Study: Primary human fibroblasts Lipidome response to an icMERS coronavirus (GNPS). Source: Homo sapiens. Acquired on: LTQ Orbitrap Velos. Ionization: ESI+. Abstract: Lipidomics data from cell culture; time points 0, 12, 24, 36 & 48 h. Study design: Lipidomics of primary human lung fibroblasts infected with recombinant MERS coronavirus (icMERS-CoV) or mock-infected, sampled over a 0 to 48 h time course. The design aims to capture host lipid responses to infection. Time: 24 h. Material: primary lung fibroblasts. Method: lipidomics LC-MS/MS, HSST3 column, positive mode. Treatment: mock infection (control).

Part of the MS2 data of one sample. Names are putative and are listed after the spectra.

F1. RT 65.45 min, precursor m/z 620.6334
95.086|2 (C7H11+); 97.102|2 (C7H13+); 109.101|2 (C8H13+); 111.117|2 (C8H15+); 123.117|3 (C9H15+); 125.133|1 (C9H17+); 137.132|1 (C10H17+); 151.148|1 (C11H19+); 252.269|11 (C17H34N+); 265.254|3 (C18H33O+); 270.279|4 (C17H36NO+); 296.166|1; 323.331|2 (C22H43O+); 352.358|1 (C23H46NO+); 354.372|1 (C23H48NO+); 592.640|11 (C40H82NO+); 602.626|14 (C41H80NO+); 620.634|100 (precursor)
F2. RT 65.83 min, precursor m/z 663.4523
95.086|2; 97.101|1; 109.102|2; 111.117|1; 123.117|2; 383.141|2 (C22H24O4P+); 439.204|20 (C26H32O4P+); 495.266|100 (C30H40O4P+); 551.330|46 (C34H48O4P+); 607.392|10 (C38H56O4P+); 644.673|2; 663.452|1 (precursor)
F3. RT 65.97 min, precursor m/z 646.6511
95.086|3; 97.101|2; 109.101|3; 121.101|2; 123.117|3; 135.117|1; 252.269|9 (C17H34N+); 264.269|74 (C18H34N+); 266.285|12 (C18H36N+); 278.284|100 (C19H36N+); 282.279|14 (C18H36NO+); 292.300|5 (C20H38N+); 296.295|21 (C19H38NO+); 310.311|1; 368.389|2; 382.405|2; 628.642|3; 646.642|3
F4. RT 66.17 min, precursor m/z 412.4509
100.112|1; 114.128|1; 128.144|1; 212.238|1; 268.301|2; 282.316|67 (C19H40N+); 283.324|2; 284.332|32 (C19H42N+); 300.327|100 (C19H42NO+); 368.426|2; 412.452|15 (precursor)
F5. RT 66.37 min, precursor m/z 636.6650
95.086|100 (C7H11+); 96.089|13; 97.101|63 (C7H13+); 109.101|78 (C8H13+); 110.105|16; 111.117|41 (C8H15+); 123.117|49 (C9H15+); 124.120|14; 125.132|16 (C9H17+); 137.133|27 (C10H17+); 267.268|32 (C18H35O+); 268.274|12; 268.300|13 (C18H38N+); 295.298|11 (C20H39O+); 296.297|20 (C19H38NO+); 352.360|12 (C23H46NO+); 618.594|11; 618.658|28 (C42H84NO+)
F6. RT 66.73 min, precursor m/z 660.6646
95.086|1; 109.101|1; 121.101|1; 135.117|1; 252.269|12 (C17H34N+); 264.269|100 (C18H34N+); 278.285|1; 280.300|5 (C19H38N+); 282.280|21 (C18H36NO+); 292.301|39 (C20H38N+); 310.311|8 (C20H40NO+); 396.421|2; 642.657|3
F7. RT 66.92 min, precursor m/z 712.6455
95.086|26 (C7H11+); 97.101|7 (C7H13+); 109.101|25 (C8H13+); 111.117|4; 123.117|9 (C9H15+); 137.133|4 (C10H17+); 165.164|4; 183.175|26 (C12H23O+); 211.206|13 (C14H27O+); 239.237|5 (C16H31O+); 257.211|2; 285.242|2; 411.347|2; 439.379|45 (C27H51O4+); 467.410|81 (C29H55O4+); 495.442|100 (C31H59O4+); 523.472|5 (C33H63O4+); 581.643|5
F8. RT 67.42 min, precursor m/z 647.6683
95.086|16 (C7H11+); 97.101|19 (C7H13+); 107.086|7 (C8H11+); 109.101|42 (C8H13+); 111.117|19 (C8H15+); 121.101|9 (C9H13+); 123.117|25 (C9H15+); 125.096|13 (C8H13O+); 125.132|11 (C9H17+); 137.132|11 (C10H17+); 149.132|28 (C11H17+); 151.148|18 (C11H19+); 163.148|5 (C12H19+); 167.143|7 (C11H19O+); 191.180|12 (C14H23+); 611.650|8 (C44H83+); 629.659|14 (C44H85O+); 647.669|100 (precursor)
F9. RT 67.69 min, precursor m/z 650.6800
95.086|9 (C7H11+); 97.101|6 (C7H13+); 109.101|8 (C8H13+); 111.117|3 (C8H15+); 123.117|5 (C9H15+); 267.268|5 (C18H35O+); 295.300|72 (C20H39O+); 323.331|61 (C22H43O+); 324.363|7 (C22H46N+); 326.342|4 (C21H44NO+); 328.358|3 (C21H46NO+); 338.342|6 (C22H44NO+); 351.364|4 (C24H47O+); 352.393|7 (C24H50N+); 356.390|6 (C23H50NO+); 366.373|6 (C24H48NO+); 632.671|30 (C43H86NO+); 650.681|100 (precursor)
F10. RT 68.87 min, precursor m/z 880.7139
93.071|4; 95.086|11 (C7H11+); 109.101|7 (C8H13+); 121.102|3; 123.117|5 (C9H15+); 135.117|4 (C10H15+); 184.074|100 (C5H15NO4P+); 197.081|4; 337.274|3; 525.463|4; 526.467|4; 543.476|7 (C36H63O3+); 544.479|9; 597.489|4 (C32H70O7P+); 598.488|6; 599.498|7; 600.505|18; 618.509|3
F11. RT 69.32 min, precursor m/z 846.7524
95.086|17 (C7H11+); 97.101|9 (C7H13+); 109.101|13 (C8H13+); 111.117|7 (C8H15+); 121.101|15 (C9H13+); 123.117|10 (C9H15+); 135.117|13 (C10H15+); 137.133|6 (C10H17+); 149.133|7 (C11H17+); 184.074|63; 219.211|7 (C16H27+); 237.221|19 (C16H29O+); 265.253|11 (C18H33O+); 547.473|60 (C35H63O4+); 549.488|20 (C35H65O4+); 573.488|10 (C37H65O4+); 575.504|100 (C37H67O4+); 601.520|9 (C39H69O4+)
F12. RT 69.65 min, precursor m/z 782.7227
95.086|31 (C7H11+); 97.101|13 (C7H13+); 109.101|26 (C8H13+); 111.117|9 (C8H15+); 123.117|19 (C9H15+); 137.133|9 (C10H17+); 146.982|11; 184.073|46; 211.206|14 (C14H27O+); 225.221|12 (C15H29O+); 239.237|13 (C16H31O+); 495.441|13 (C31H59O4+); 509.456|100 (C32H61O4+); 523.472|82 (C33H63O4+); 537.488|85 (C34H65O4+); 551.504|12 (C35H67O4+); 599.499|7; 726.605|8

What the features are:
F1 (620.6334): Best ion formula, uncertain: C41H82NO2+.
F2 (663.4523): Level 2: Tris(2,4-di-tert-butylphenyl)phosphate | C42H63O4P | [M+H]+ | CC(C)(C)c1ccc(OP(=O)(Oc2ccc(C(C)(C)C)cc2C(C)(C)C)Oc2ccc(C(C)(C)C)cc2C(C)(C)C)c(C(C)(C)C)c1. Belongs to Organic acids and derivatives > Organic phosphoric acids and derivatives.
F3 (646.6511): Fragments are those of a ceramide. Mass fits Cer 43:1;O2, C43H85NO3, as [M+H-H2O]+.
F4 (412.4509): Likely formula C27H58NO ([M]+, ion C27H58NO+). Class: Organonitrogen compounds.
F5 (636.6650): Composition C42H86NO2+; not identified further. (p = 0.93)
F6 (660.6646): ceramide; Cer 44:1;O2; C44H87NO3; [M+H-H2O]+.
F7 (712.6455): Level 3: TG 40:0 | C43H82O6 | [M+NH4]+.
F8 (647.6683): Likely formula C44H86O2 ([M+H]+, ion C44H87O2+).
F9 (650.6800): Best ion formula, uncertain: C43H88NO2+.
F10 (880.7139): ether phosphatidylcholine; PC O-44:4; C52H98NO7P; [M+H]+.
F11 (846.7524): Level 3: TG 50:3 | C53H96O6 | [M+NH4]+.
F12 (782.7227): Lipid: TG 45:0 (C48H92O6, [M+NH4]+).
